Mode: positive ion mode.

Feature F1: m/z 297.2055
m/z 81.0701 intensité 19 "C6H9+"
m/z 95.0858 intensité 29 "C7H11+"
m/z 105.0701 intensité 19 "C8H9+"
m/z 107.0856 intensité 24 "C8H11+"
m/z 109.1011 intensité 23 "C8H13+"
m/z 119.0856 intensité 34 "C9H11+"
m/z 121.1013 intensité 31 "C9H13+"
m/z 123.0805 intensité 16 "C8H11O+"
m/z 125.0963 intensité 16 "C8H13O+"
m/z 133.1015 intensité 25 "C10H13+"
m/z 135.1169 intensité 34 "C10H15+"
m/z 137.0963 intensité 15
m/z 145.1014 intensité 50 "C11H13+"
m/z 159.1172 intensité 24 "C12H15+"
m/z 161.1328 intensité 44 "C12H17+"
m/z 173.1329 intensité 36
m/z 175.1484 intensité 100 "C13H19+"
m/z 185.1337 intensité 20 "C14H17+"
m/z 193.1597 intensité 17
m/z 201.1642 intensité 20 "C15H21+"
m/z 203.1430 intensité 26 "C14H19O+"
m/z 215.1800 intensité 28 "C16H23+"
m/z 233.1896 intensité 29 "C16H25O+"
m/z 237.1853 intensité 24
m/z 243.1749 intensité 19 "C17H23O+"
m/z 251.2011 intensité 15
m/z 261.1851 intensité 31 "C17H25O2+"
m/z 279.1953 intensité 81 "C17H27O3+"
Result: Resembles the [M+H]+ spectrum of Verrucarol (CC1=CC2OC3CC(O)C(C)(C2(CO)CC1)C31CO1, m/z 267.1591); the precursor differs by +C2H6. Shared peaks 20, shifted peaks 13. Ion C17H29O4+, neutral C17H28O4. The link is tentative. It comes off at 8.7 min.

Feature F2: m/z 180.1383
m/z 93.0702 intensité 1 "C7H9+"
m/z 97.9915 intensité 6
m/z 116.0021 intensité 3
m/z 121.0647 intensité 2 "C8H9O+"
m/z 124.0759 intensité 14 "C7H10NO+"
m/z 137.0724 intensité 6
m/z 137.0837 intensité 11 "C8H11NO+•"
m/z 138.0914 intensité 2 "C8H12NO+"
m/z 146.0781 intensité 4
m/z 180.1385 intensité 100 "precursor"
Result: Composition C11H18NO+; not identified further. It comes off at 8.7 min.

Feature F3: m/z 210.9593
m/z 81.0702 intensité 1
m/z 95.0856 intensité 1
m/z 105.0335 intensité 1
m/z 105.0700 intensité 1
m/z 107.0857 intensité 1
m/z 109.1013 intensité 1
m/z 119.0858 intensité 1
m/z 121.1014 intensité 1
m/z 123.0802 intensité 1
m/z 123.1171 intensité 1
m/z 133.1012 intensité 1
m/z 135.1172 intensité 1
m/z 137.0964 intensité 2
m/z 139.0061 intensité 1
m/z 147.1170 intensité 1
m/z 147.9715 intensité 2 "C5H4Cl2N+"
m/z 149.0603 intensité 1
m/z 151.0754 intensité 1
m/z 151.1120 intensité 12
m/z 165.1274 intensité 2
m/z 174.9827 intensité 21 "C6H5Cl2N2+"
m/z 175.1483 intensité 1
m/z 175.9905 intensité 8 "C6H6Cl2N2+•"
m/z 179.1069 intensité 1
m/z 193.1219 intensité 1
m/z 193.1590 intensité 1
m/z 210.9594 intensité 100 "precursor"
Result: Ion C6H6Cl3N2+, likely [M+H]+ of C6H5Cl3N2; structure open. It comes off at 8.7 min.

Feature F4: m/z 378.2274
m/z 81.0702 intensité 8 "C6H9+"
m/z 93.0702 intensité 16 "C7H9+"
m/z 95.0492 intensité 64 "C6H7O+"
m/z 95.0855 intensité 20 "C7H11+"
m/z 97.0651 intensité 4
m/z 105.0698 intensité 4
m/z 107.0855 intensité 9 "C8H11+"
m/z 109.0650 intensité 4
m/z 121.1015 intensité 33 "C9H13+"
m/z 123.0802 intensité 5 "C8H11O+"
m/z 133.1013 intensité 8 "C10H13+"
m/z 137.0963 intensité 16 "C9H13O+"
m/z 139.1119 intensité 33 "C9H15O+"
m/z 147.0806 intensité 4 "C10H11O+"
m/z 159.0803 intensité 4
m/z 165.0912 intensité 100 "C10H13O2+"
m/z 214.1451 intensité 4
m/z 250.1502 intensité 4
m/z 283.1695 intensité 4
m/z 297.1844 intensité 4
m/z 315.1608 intensité 4 "C19H23O4+"
m/z 315.1962 intensité 8 "C20H27O3+"
m/z 329.1389 intensité 4
m/z 329.1749 intensité 8 "C20H25O4+"
m/z 343.1561 intensité 6
m/z 343.1918 intensité 10 "C21H27O4+"
m/z 361.1632 intensité 10
m/z 361.2022 intensité 18 "C21H29O5+"
Result: Composition C21H32NO5+; not identified further. It comes off at 8.8 min.

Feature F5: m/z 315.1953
m/z 91.0545 intensité 5 "C7H7+"
m/z 93.0701 intensité 5 "C7H9+"
m/z 95.0857 intensité 5 "C7H11+"
m/z 105.0702 intensité 6 "C8H9+"
m/z 107.0859 intensité 6 "C8H11+"
m/z 109.1014 intensité 6 "C8H13+"
m/z 119.0858 intensité 6 "C9H11+"
m/z 133.1016 intensité 5 "C10H13+"
m/z 135.1171 intensité 5 "C10H15+"
m/z 145.1015 intensité 5 "C11H13+"
m/z 149.0600 intensité 19 "C9H9O2+"
m/z 149.0969 intensité 5 "C10H13O+"
m/z 157.1016 intensité 5 "C12H13+"
m/z 159.1171 intensité 7 "C12H15+"
m/z 171.1170 intensité 5 "C13H15+"
m/z 187.1121 intensité 7 "C13H15O+"
m/z 191.1067 intensité 4 "C12H15O2+"
m/z 199.1118 intensité 4 "C14H15O+"
m/z 205.1228 intensité 6 "C13H17O2+"
m/z 209.1332 intensité 5 "C16H17+"
m/z 241.1233 intensité 5 "C16H17O2+"
m/z 251.1796 intensité 4 "C19H23+"
m/z 255.1382 intensité 6 "C17H19O2+"
m/z 269.1567 intensité 8
m/z 269.1906 intensité 6 "C19H25O+"
m/z 297.1483 intensité 14
m/z 297.1848 intensité 21 "C20H25O2+"
m/z 315.1958 intensité 100 "precursor"
Result: Composition C20H27O3+; not identified further. It comes off at 8.8 min.
Structure candidates, most likely first: 4-Oxoretinoic acid, CC(C=CC1=C(C)C(=O)CCC1(C)C)=CC=CC(C)=CC(=O)O as [M+H]+ (16%); CC1CC(O)C2(C)C(C(=O)O)=CCCC2C1(C)CCc1ccoc1 as [M+H-H2O]+ (4%); Glaucocalyxin A, C=C1C(=O)C23C(O)CC4C(C)(C)C(=O)CCC4(C)C2CCC1C3O as [M+H-H2O]+ (4%); something else (76%)

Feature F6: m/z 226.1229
m/z 75.0266 intensité 4
m/z 91.0544 intensité 100 "C7H7+"
m/z 148.0759 intensité 9 "C9H10NO+"
m/z 181.1014 intensité 11 "C14H13+"
m/z 226.1231 intensité 21 "precursor"
Result: Composition C15H16NO+; not identified further. It comes off at 9.1 min.

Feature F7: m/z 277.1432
m/z 93.0701 intensité 15 "C7H9+"
m/z 105.0700 intensité 15 "C8H9+"
m/z 107.0856 intensité 18 "C8H11+"
m/z 121.1010 intensité 12 "C9H13+"
m/z 131.0856 intensité 15 "C10H11+"
m/z 139.0752 intensité 12 "C8H11O2+"
m/z 149.0963 intensité 16 "C10H13O+"
m/z 151.0758 intensité 10 "C9H11O2+"
m/z 157.1010 intensité 11 "C12H13+"
m/z 161.0968 intensité 10 "C11H13O+"
m/z 165.0912 intensité 28 "C10H13O2+"
m/z 171.1170 intensité 12 "C13H15+"
m/z 175.1123 intensité 10 "C12H15O+"
m/z 185.1324 intensité 11 "C14H17+"
m/z 189.0911 intensité 28 "C12H13O2+"
m/z 189.1278 intensité 18 "C13H17O+"
m/z 199.1124 intensité 15 "C14H15O+"
m/z 203.1070 intensité 28 "C13H15O2+"
m/z 203.1428 intensité 9 "C14H19O+"
m/z 213.1274 intensité 18 "C15H17O+"
m/z 215.1071 intensité 24 "C14H15O2+"
m/z 217.1224 intensité 30 "C14H17O2+"
m/z 231.1382 intensité 100 "C15H19O2+"
m/z 235.1697 intensité 27
m/z 241.1226 intensité 35 "C16H17O2+"
m/z 259.1331 intensité 90 "C16H19O3+"
m/z 259.1689 intensité 17
m/z 277.1432 intensité 68 "precursor"
Result: Ion C16H21O4+, likely [M+H]+ of C16H20O4; structure open. It comes off at 9.1 min.
Structure candidates, most likely first: CC1=C(C)C(=O)C(CCC2(C)CCC(=O)O2)=C(C)C1=O as [M+H]+ (21%); CC(=CCC1=C(C)C(=O)C(C)=C(C)C1=O)CCC(=O)O as [M+H]+ (16%); Tocopheronic acid, CC1=C(C)C(=O)C(CCC(C)(O)CCC(=O)O)=C(C)C1=O as [M+H-H2O]+ (7%); something else (56%)

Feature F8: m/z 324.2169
m/z 95.0857 intensité 5 "C7H11+"
m/z 97.0650 intensité 9 "C6H9O+"
m/z 109.0649 intensité 5 "C7H9O+"
m/z 113.0962 intensité 17 "C7H13O+"
m/z 151.0757 intensité 8 "C9H11O2+"
m/z 151.1119 intensité 2
m/z 155.1069 intensité 100 "C9H15O2+"
m/z 173.0972 intensité 2
m/z 189.1278 intensité 3
m/z 205.1227 intensité 5 "C13H17O2+"
m/z 231.1382 intensité 8 "C15H19O2+"
m/z 249.1489 intensité 9 "C15H21O3+"
m/z 289.1799 intensité 3
m/z 307.1901 intensité 5 "C18H27O4+"
Result: Composition C18H30NO4+; not identified further. It comes off at 9.2 min.

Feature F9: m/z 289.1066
m/z 229.0498 intensité 16 "C13H9O4+"
m/z 240.1677 intensité 2
m/z 271.0965 intensité 100 "C16H15O4+"
m/z 271.1698 intensité 2
m/z 289.1075 intensité 14 "precursor"
Result: Best formula C16H16O5 as [M+H]+; not identified further. It comes off at 9.3 min.

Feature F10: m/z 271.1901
m/z 81.0701 intensité 32 "C6H9+"
m/z 93.0700 intensité 30 "C7H9+"
m/z 95.0493 intensité 16
m/z 95.0856 intensité 37 "C7H11+"
m/z 105.0700 intensité 17 "C8H9+"
m/z 107.0856 intensité 28 "C8H11+"
m/z 109.1014 intensité 26 "C8H13+"
m/z 119.0856 intensité 33 "C9H11+"
m/z 121.1014 intensité 30 "C9H13+"
m/z 123.1169 intensité 16 "C9H15+"
m/z 133.1014 intensité 44 "C10H13+"
m/z 137.0962 intensité 20 "C9H13O+"
m/z 145.1010 intensité 16
m/z 147.1170 intensité 16 "C11H15+"
m/z 151.1121 intensité 18 "C10H15O+"
m/z 161.1326 intensité 17 "C12H17+"
m/z 175.1482 intensité 20 "C13H19+"
m/z 189.1639 intensité 63 "C14H21+"
m/z 199.1486 intensité 21 "C15H19+"
m/z 207.1744 intensité 36 "C14H23O+"
m/z 211.1698 intensité 25
m/z 221.1540 intensité 44
m/z 230.2484 intensité 22
m/z 235.1693 intensité 58 "C15H23O2+"
m/z 239.1643 intensité 69
m/z 253.1803 intensité 17 "C15H25O3+"
m/z 254.2481 intensité 17
m/z 271.1909 intensité 100 "precursor"
Result: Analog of Brassylic acid (O=C(O)CCCCCCCCCCCC(=O)O); mass difference +26.0157, +C2H2. (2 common, 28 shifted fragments) Ion C15H27O4+, neutral C15H26O4. The link is tentative. It comes off at 9.4 min.

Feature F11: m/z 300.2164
m/z 79.0546 intensité 10 "C6H7+"
m/z 81.0702 intensité 14 "C6H9+"
m/z 93.0700 intensité 12 "C7H9+"
m/z 95.0858 intensité 14 "C7H11+"
m/z 97.0653 intensité 5 "C6H9O+"
m/z 107.0857 intensité 15 "C8H11+"
m/z 109.0651 intensité 10 "C7H9O+"
m/z 109.1016 intensité 14 "C8H13+"
m/z 121.1015 intensité 21 "C9H13+"
m/z 131.0858 intensité 15 "C10H11+"
m/z 133.1016 intensité 12 "C10H13+"
m/z 135.1172 intensité 11 "C10H15+"
m/z 145.1010 intensité 19 "C11H13+"
m/z 163.1122 intensité 14 "C11H15O+"
m/z 170.1545 intensité 23 "C10H20NO+"
m/z 187.1477 intensité 10 "C14H19+"
m/z 211.1485 intensité 50 "C16H19+"
m/z 216.1597 intensité 30 "C11H22NO3+"
m/z 219.1747 intensité 11 "C15H23O+"
m/z 227.1275 intensité 21 "C12H19O4+"
m/z 229.1587 intensité 24 "C16H21O+"
m/z 237.1850 intensité 18 "C15H25O2+"
m/z 247.1694 intensité 100 "C16H23O2+"
m/z 254.2126 intensité 6 "C15H28NO2+"
m/z 255.1593 intensité 10 "C14H23O4+"
m/z 265.1796 intensité 85 "C16H25O3+"
m/z 282.2132 intensité 6
m/z 283.1905 intensité 69 "C16H27O4+"
Result: Composition C16H30NO4+; not identified further. It comes off at 9.4 min.

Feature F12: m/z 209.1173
m/z 79.0545 intensité 20 "C6H7+"
m/z 81.0702 intensité 29 "C6H9+"
m/z 83.0857 intensité 32 "C6H11+"
m/z 84.9600 intensité 27
m/z 93.0700 intensité 44 "C7H9+"
m/z 95.0491 intensité 23 "C6H7O+"
m/z 95.0857 intensité 88 "C7H11+"
m/z 97.0648 intensité 16 "C6H9O+"
m/z 107.0856 intensité 76 "C8H11+"
m/z 109.0651 intensité 20 "C7H9O+"
m/z 109.1014 intensité 48 "C8H13+"
m/z 121.1013 intensité 59 "C9H13+"
m/z 125.0962 intensité 49 "C8H13O+"
m/z 133.1013 intensité 19 "C10H13+"
m/z 135.0806 intensité 32 "C9H11O+"
m/z 135.1169 intensité 88 "C10H15+"
m/z 145.1012 intensité 23 "C11H13+"
m/z 149.0965 intensité 20 "C10H13O+"
m/z 149.1325 intensité 36
m/z 153.1275 intensité 100 "C10H17O+"
m/z 163.1119 intensité 33 "C11H15O+"
m/z 163.1482 intensité 28
m/z 165.1276 intensité 95 "C11H17O+"
m/z 167.1436 intensité 17
m/z 173.1330 intensité 21
m/z 191.1433 intensité 38
m/z 191.1795 intensité 24
m/z 209.1171 intensité 32 "precursor"
Result: Composition C12H17O3+; not identified further. It comes off at 9.4 min.

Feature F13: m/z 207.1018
m/z 85.0651 intensité 4
m/z 91.0544 intensité 4 "C7H7+"
m/z 93.0701 intensité 5 "C7H9+"
m/z 95.0855 intensité 4 "C7H11+"
m/z 105.0700 intensité 9 "C8H9+"
m/z 107.0858 intensité 9 "C8H11+"
m/z 109.0653 intensité 4 "C7H9O+"
m/z 109.1011 intensité 4 "C8H13+"
m/z 119.0857 intensité 14 "C9H11+"
m/z 121.1014 intensité 7 "C9H13+"
m/z 123.0807 intensité 4
m/z 131.0862 intensité 3
m/z 133.1013 intensité 11 "C10H13+"
m/z 137.0971 intensité 3
m/z 143.0861 intensité 3
m/z 147.0807 intensité 16 "C10H11O+"
m/z 147.1170 intensité 10
m/z 149.0964 intensité 10 "C10H13O+"
m/z 149.1327 intensité 9
m/z 151.0755 intensité 4
m/z 161.0966 intensité 10 "C11H13O+"
m/z 161.1326 intensité 7
m/z 165.0916 intensité 3
m/z 165.1281 intensité 4
m/z 189.0912 intensité 100 "C12H13O2+"
m/z 189.1268 intensité 7
m/z 189.1642 intensité 4
m/z 207.1019 intensité 23 "precursor"
Result: Composition C12H15O3+; not identified further. It comes off at 9.4 min.

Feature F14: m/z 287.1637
m/z 81.0700 intensité 10 "C6H9+"
m/z 93.0701 intensité 9 "C7H9+"
m/z 95.0857 intensité 11 "C7H11+"
m/z 109.0649 intensité 8 "C7H9O+"
m/z 109.1013 intensité 11 "C8H13+"
m/z 119.0856 intensité 9 "C9H11+"
m/z 121.0652 intensité 9 "C8H9O+"
m/z 121.1012 intensité 12 "C9H13+"
m/z 131.0858 intensité 9 "C10H11+"
m/z 133.1017 intensité 10 "C10H13+"
m/z 145.1011 intensité 10 "C11H13+"
m/z 149.0963 intensité 12 "C10H13O+"
m/z 153.1276 intensité 15 "C10H17O+"
m/z 157.1013 intensité 11 "C12H13+"
m/z 159.1170 intensité 13 "C12H15+"
m/z 173.0958 intensité 9 "C12H13O+"
m/z 183.1173 intensité 8 "C14H15+"
m/z 185.1328 intensité 12 "C14H17+"
m/z 187.1120 intensité 14 "C13H15O+"
m/z 205.1228 intensité 14 "C13H17O2+"
m/z 223.1306 intensité 9
m/z 227.1431 intensité 13 "C16H19O+"
m/z 229.1228 intensité 25 "C15H17O2+"
m/z 241.1402 intensité 20
m/z 252.2040 intensité 18
m/z 269.1536 intensité 19 "C18H21O2+"
m/z 269.2664 intensité 17
m/z 287.1632 intensité 100 "precursor"
Result: Composition C18H23O3+; not identified further. It comes off at 9.5 min.

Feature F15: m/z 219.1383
m/z 95.0857 intensité 4 "C7H11+"
m/z 105.0702 intensité 7 "C8H9+"
m/z 107.0859 intensité 5 "C8H11+"
m/z 119.0857 intensité 8 "C9H11+"
m/z 121.1019 intensité 5 "C9H13+"
m/z 131.0858 intensité 16 "C10H11+"
m/z 133.1011 intensité 5 "C10H13+"
m/z 135.0807 intensité 4 "C9H11O+"
m/z 145.0648 intensité 4 "C10H9O+"
m/z 145.1014 intensité 16 "C11H13+"
m/z 149.0965 intensité 4 "C10H13O+"
m/z 159.0813 intensité 6 "C11H11O+"
m/z 159.1172 intensité 18 "C12H15+"
m/z 161.0966 intensité 3 "C11H13O+"
m/z 161.1328 intensité 4 "C12H17+"
m/z 163.0760 intensité 7 "C10H11O2+"
m/z 163.1122 intensité 4 "C11H15O+"
m/z 173.0967 intensité 6 "C12H13O+"
m/z 173.1328 intensité 39 "C13H17+"
m/z 177.0911 intensité 7 "C11H13O2+"
m/z 187.1120 intensité 7 "C13H15O+"
m/z 191.1069 intensité 3 "C12H15O2+"
m/z 191.1433 intensité 9 "C13H19O+"
m/z 201.0913 intensité 3
m/z 201.1276 intensité 12 "C14H17O+"
m/z 201.1643 intensité 6
m/z 204.1152 intensité 4
m/z 219.1385 intensité 100 "precursor"
Result: Composition C14H19O2+; not identified further. It comes off at 9.6 min.

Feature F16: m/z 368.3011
m/z 81.0702 intensité 6 "C6H9+"
m/z 89.0599 intensité 93 "C4H9O2+"
m/z 95.0857 intensité 6 "C7H11+"
m/z 109.0650 intensité 5 "C7H9O+"
m/z 109.1013 intensité 12 "C8H13+"
m/z 119.0859 intensité 11 "C9H11+"
m/z 123.0807 intensité 5 "C8H11O+"
m/z 133.0861 intensité 43 "C6H13O3+"
m/z 145.1013 intensité 5 "C11H13+"
m/z 157.1235 intensité 21 "C9H17O2+"
m/z 167.0711 intensité 9
m/z 175.0751 intensité 5
m/z 177.1127 intensité 6 "C8H17O4+"
m/z 201.1851 intensité 9 "C12H25O2+"
m/z 239.1493 intensité 21 "C10H23O6+"
m/z 259.1329 intensité 12
m/z 270.2797 intensité 10 "C17H36NO+"
m/z 273.1478 intensité 11
m/z 288.2897 intensité 100 "C17H38NO2+"
m/z 301.1785 intensité 5
m/z 305.2120 intensité 5
m/z 315.1939 intensité 5
m/z 319.1534 intensité 16
m/z 319.1909 intensité 14
m/z 333.2060 intensité 22
m/z 351.1799 intensité 5
m/z 351.2182 intensité 9
m/z 351.2749 intensité 45 "C18H39O6+"
Result: Composition C18H42NO6+; not identified further. Class: Organooxygen compounds. It comes off at 9.6 min.

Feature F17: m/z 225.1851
m/z 81.0701 intensité 63 "C6H9+"
m/z 83.0858 intensité 47 "C6H11+"
m/z 85.0651 intensité 11 "C5H9O+"
m/z 93.0699 intensité 19 "C7H9+"
m/z 95.0857 intensité 100 "C7H11+"
m/z 97.1012 intensité 27 "C7H13+"
m/z 105.0701 intensité 12 "C8H9+"
m/z 107.0857 intensité 25 "C8H11+"
m/z 109.1013 intensité 80 "C8H13+"
m/z 119.0855 intensité 24 "C9H11+"
m/z 121.1012 intensité 22 "C9H13+"
m/z 123.0807 intensité 19 "C8H11O+"
m/z 123.1168 intensité 34 "C9H15+"
m/z 133.1012 intensité 23
m/z 135.1170 intensité 12 "C10H15+"
m/z 137.1324 intensité 13 "C10H17+"
m/z 147.1171 intensité 21 "C11H15+"
m/z 149.1326 intensité 22 "C11H17+"
m/z 151.1124 intensité 14 "C10H15O+"
m/z 161.1329 intensité 10 "C12H17+"
m/z 165.1278 intensité 11 "C11H17O+"
m/z 179.1436 intensité 9
m/z 179.1797 intensité 10
m/z 189.1640 intensité 28 "C14H21+"
m/z 193.1223 intensité 12
m/z 197.1537 intensité 61
m/z 207.1748 intensité 16 "C14H23O+"
m/z 225.1819 intensité 14
Result: Level 3: related to the [M+H-H2O]+ ion of 12-Hydroxy lauric acid, O=C(O)CCCCCCCCCCCO, with +C2H2 (+26.0157 Da). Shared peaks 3, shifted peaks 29. Ion formula C14H25O2+. Probably C2H2 more (two carbons and a double bond); the site is not known. The link is tentative. It comes off at 9.7 min.

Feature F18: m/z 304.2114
m/z 81.0701 intensité 4
m/z 83.0494 intensité 4 "C5H7O+"
m/z 93.0699 intensité 2 "C7H9+"
m/z 107.0856 intensité 3 "C8H11+"
m/z 109.1013 intensité 9 "C8H13+"
m/z 111.0442 intensité 26 "C6H7O2+"
m/z 111.0806 intensité 4 "C7H11O+"
m/z 115.0391 intensité 4
m/z 121.1012 intensité 4 "C9H13+"
m/z 131.0856 intensité 3
m/z 135.1170 intensité 8 "C10H15+"
m/z 145.1014 intensité 6 "C11H13+"
m/z 147.1170 intensité 4 "C11H15+"
m/z 149.0963 intensité 3 "C10H13O+"
m/z 153.1275 intensité 17 "C10H17O+"
m/z 163.1119 intensité 30 "C11H15O+"
m/z 167.1432 intensité 7
m/z 173.0963 intensité 7 "C12H13O+"
m/z 181.1225 intensité 40
m/z 191.1068 intensité 52 "C12H15O2+"
m/z 195.1380 intensité 4
m/z 205.1225 intensité 4
m/z 209.1174 intensité 27 "C12H17O3+"
m/z 223.1329 intensité 7
m/z 227.1281 intensité 100 "C12H19O4+"
m/z 241.1435 intensité 31
m/z 255.1591 intensité 53
m/z 268.3000 intensité 4
Result: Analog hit: 4-Oxododecanedioic acid | O=C(O)CCCCCCCC(=O)CCC(=O)O | [M+NH4]+ | delta +42.0470 | +C3H6. 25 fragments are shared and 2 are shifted. That gives C15H26O5 ([M+NH4]+). The scaffold is a hypothesis. It comes off at 9.7 min.

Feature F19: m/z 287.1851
m/z 81.0701 intensité 12 "C6H9+"
m/z 83.0493 intensité 12 "C5H7O+"
m/z 93.0700 intensité 11 "C7H9+"
m/z 95.0856 intensité 11 "C7H11+"
m/z 107.0856 intensité 11 "C8H11+"
m/z 109.1013 intensité 19 "C8H13+"
m/z 111.0442 intensité 50 "C6H7O2+"
m/z 111.0807 intensité 11 "C7H11O+"
m/z 119.0856 intensité 10 "C9H11+"
m/z 121.1014 intensité 13 "C9H13+"
m/z 135.1169 intensité 21 "C10H15+"
m/z 145.1013 intensité 18 "C11H13+"
m/z 147.1169 intensité 9 "C11H15+"
m/z 149.0964 intensité 9 "C10H13O+"
m/z 153.1275 intensité 39 "C10H17O+"
m/z 159.1168 intensité 10 "C12H15+"
m/z 163.1119 intensité 58
m/z 167.1431 intensité 17 "C11H19O+"
m/z 173.0961 intensité 17 "C12H13O+"
m/z 181.1225 intensité 69 "C11H17O2+"
m/z 191.1068 intensité 75 "C12H15O2+"
m/z 195.1381 intensité 12 "C12H19O2+"
m/z 209.1171 intensité 32 "C12H17O3+"
m/z 223.1319 intensité 14
m/z 227.1276 intensité 100 "C12H19O4+"
m/z 241.1414 intensité 28
m/z 255.1593 intensité 17 "C14H23O4+"
m/z 269.1535 intensité 16
Result: Ion C15H27O5+, likely [M+H]+ of C15H26O5; structure open. It comes off at 9.7 min.

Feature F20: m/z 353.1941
m/z 81.0700 intensité 5 "C6H9+"
m/z 83.0494 intensité 4 "C5H7O+"
m/z 85.1014 intensité 30 "C6H13+"
m/z 93.0701 intensité 5 "C7H9+"
m/z 95.0857 intensité 9 "C7H11+"
m/z 105.0701 intensité 7 "C8H9+"
m/z 107.0856 intensité 8 "C8H11+"
m/z 109.0648 intensité 5 "C7H9O+"
m/z 109.1014 intensité 14 "C8H13+"
m/z 119.0858 intensité 7 "C9H11+"
m/z 121.1013 intensité 8 "C9H13+"
m/z 131.0856 intensité 5 "C10H11+"
m/z 133.1014 intensité 7 "C10H13+"
m/z 145.1012 intensité 6 "C11H13+"
m/z 147.1171 intensité 5 "C11H15+"
m/z 157.1012 intensité 4 "C12H13+"
m/z 159.1169 intensité 5 "C12H15+"
m/z 161.1327 intensité 7 "C12H17+"
m/z 173.1326 intensité 8 "C13H17+"
m/z 185.1322 intensité 6 "C14H17+"
m/z 230.1399 intensité 10
m/z 287.2360 intensité 6
m/z 299.2364 intensité 5
m/z 317.2484 intensité 9
m/z 318.2148 intensité 15
m/z 335.2587 intensité 4
m/z 336.2243 intensité 9
m/z 353.1947 intensité 100 "precursor"
Result: Ion C17H30NaO6+, likely [M+Na]+ of C17H30O6; structure open. Class: Fatty Acyls. Another ion of the same compound would help confirm this. It comes off at 9.8 min.

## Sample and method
Source given for the study: environmental samples
MS platform: Q-Exactive
Preparation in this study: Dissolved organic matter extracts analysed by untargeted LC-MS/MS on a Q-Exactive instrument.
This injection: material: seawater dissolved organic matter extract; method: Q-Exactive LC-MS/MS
Title: DOM Scripps Pier - 02162016
